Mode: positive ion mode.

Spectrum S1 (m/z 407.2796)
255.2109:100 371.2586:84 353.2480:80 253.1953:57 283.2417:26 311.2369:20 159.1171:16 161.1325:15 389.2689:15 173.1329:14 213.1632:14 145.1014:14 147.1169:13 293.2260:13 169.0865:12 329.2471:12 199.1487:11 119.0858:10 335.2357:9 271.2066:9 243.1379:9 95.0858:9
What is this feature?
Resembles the [M+H]+ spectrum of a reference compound (CC(CCC(=O)OCC=CCO)C1CCC2C3C(O)CC4CC(O)CCC4(C)C3CC(=O)C12C, m/z 477.3211); the precursor differs by -C4H6O. So [M+H]+ of C24H38O5. The formula is firmer than the structure. tR 3.4 min.
Annotated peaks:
389.2689 C24H37O4+ loss of H2O
371.2586 C24H35O3+ loss of 2 H2O
353.2480 C24H33O2+ loss of 3 H2O
255.2109 C19H27+
213.1632 C16H21+
199.1487 C15H19+
161.1325 C12H17+
159.1171 C12H15+
147.1169 C11H15+
145.1014 C11H13+
119.0858 C9H11+
95.0858 C7H11+

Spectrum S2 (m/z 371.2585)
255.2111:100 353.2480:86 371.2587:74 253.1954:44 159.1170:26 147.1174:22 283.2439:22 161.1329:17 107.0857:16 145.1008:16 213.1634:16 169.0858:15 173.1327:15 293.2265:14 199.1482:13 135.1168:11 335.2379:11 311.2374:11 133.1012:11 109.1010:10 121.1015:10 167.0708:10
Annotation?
Level 3: related to the [M+H-2H2O]+ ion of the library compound, CC(C(O)CC(=O)O)C1CCC2C3C(O)CC4CC(O)CCC4(C)C3CCC12C, with -H2 (-2.0157 Da). That gives C24H35O3+. The scaffold is a hypothesis. May be an in-source fragment of S1. tR 3.4 min.
Annotated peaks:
371.2587 C24H35O3+ precursor
353.2480 C24H33O2+ loss of H2O
335.2379 C24H31O+ loss of 2 H2O
311.2374 C22H31O+ loss of C2H4O2
293.2265 C22H29+ loss of C2H6O3
255.2111 C19H27+
253.1954 C19H25+
213.1634 C16H21+
199.1482 C15H19+
173.1327 C13H17+
169.0858 C9H13O3+
167.0708 C9H11O3+
161.1329 C12H17+
159.1170 C12H15+
147.1174 C11H15+
145.1008 C11H13+
135.1168 C10H15+
133.1012 C10H13+
121.1015 C9H13+
109.1010 C8H13+
107.0857 C8H11+

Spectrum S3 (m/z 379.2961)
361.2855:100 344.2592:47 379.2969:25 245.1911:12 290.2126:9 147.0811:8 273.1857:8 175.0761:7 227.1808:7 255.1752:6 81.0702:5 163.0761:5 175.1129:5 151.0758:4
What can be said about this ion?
Likely formula C22H38N2O3 ([M+H]+, ion C22H39N2O3+). tR 3.6 min.
Annotated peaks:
379.2969 C22H39N2O3+ precursor
361.2855 C22H37N2O2+ loss of H2O
344.2592 C22H34NO2+ loss of H2O + NH3
290.2126 C18H28NO2+ loss of C4H11NO
245.1911 C17H25O+
175.1129 C12H15O+
175.0761 C11H11O2+
163.0761 C10H11O2+
151.0758 C9H11O2+
147.0811 C10H11O+
81.0702 C6H9+

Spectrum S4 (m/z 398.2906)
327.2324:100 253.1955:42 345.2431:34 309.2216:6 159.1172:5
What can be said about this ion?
Likely formula C22H36O5 ([M+NH4]+, ion C22H40NO5+). tR 3.8 min.
Annotated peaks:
345.2431 C22H33O3+ loss of 2 H2O + NH3
327.2324 C22H31O2+ loss of H9NO3
309.2216 C22H29O+ loss of H11NO4
253.1955 C19H25+
159.1172 C12H15+
Possible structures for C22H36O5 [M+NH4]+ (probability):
Bisnorcholic acid, CC(C(=O)O)C1CCC2C3C(O)CC4CC(O)CCC4(C)C3CC(O)C12C, p=40%
Dinoravicholic acid, CC(C(=O)O)C1C(O)CC2C3C(O)CC4CC(O)CCC4(C)C3CCC21C, p=8%
Dinorhyocholic acid, CC(C(=O)O)C1CCC2C3C(O)C(O)C4CC(O)CCC4(C)C3CCC12C, p=5%
not listed, p=47%

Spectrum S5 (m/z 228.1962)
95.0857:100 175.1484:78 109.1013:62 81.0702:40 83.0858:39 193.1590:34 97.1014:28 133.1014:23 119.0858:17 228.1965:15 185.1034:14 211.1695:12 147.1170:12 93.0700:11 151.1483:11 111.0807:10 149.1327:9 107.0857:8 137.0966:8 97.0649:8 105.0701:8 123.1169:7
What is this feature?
Composition C13H26NO2+; not identified further. Class: Fatty Acyls. tR 4.2 min.
Annotated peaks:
228.1965 C13H26NO2+ precursor
211.1695 C13H23O2+ loss of NH3
193.1590 C13H21O+ loss of H2O + NH3
175.1484 C13H19+ loss of 2 H2O + NH3
151.1483 C11H19+ loss of C2H7NO2
149.1327 C11H17+ loss of C2H9NO2
147.1170 C11H15+ loss of C2H11NO2
133.1014 C10H13+ loss of C3H13NO2
123.1169 C9H15+
119.0858 C9H11+
111.0807 C7H11O+
109.1013 C8H13+
107.0857 C8H11+
105.0701 C8H9+
97.1014 C7H13+
97.0649 C6H9O+
95.0857 C7H11+
93.0700 C7H9+
83.0858 C6H11+
81.0702 C6H9+

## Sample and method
Species: Mus musculus
Acquired on: Q Exactive
Study design: Fecal metabolomics of mice lacking the bile acid regulators Fxr and Shp (double knockout) and wild type, of both sexes, to study sex differences in bile acid excretion and liver cancer risk. Two samples come from mice given a bile acid sequestrant (cholestyramine).
Method: LC-MS/MS positive mode, Q Exactive, C18
Extract: 50% methanol in water
Material: feces
Data set: Sex differences in HCC mouse fecal
Tags: bile acids, cholestasis, sex differences, fecal
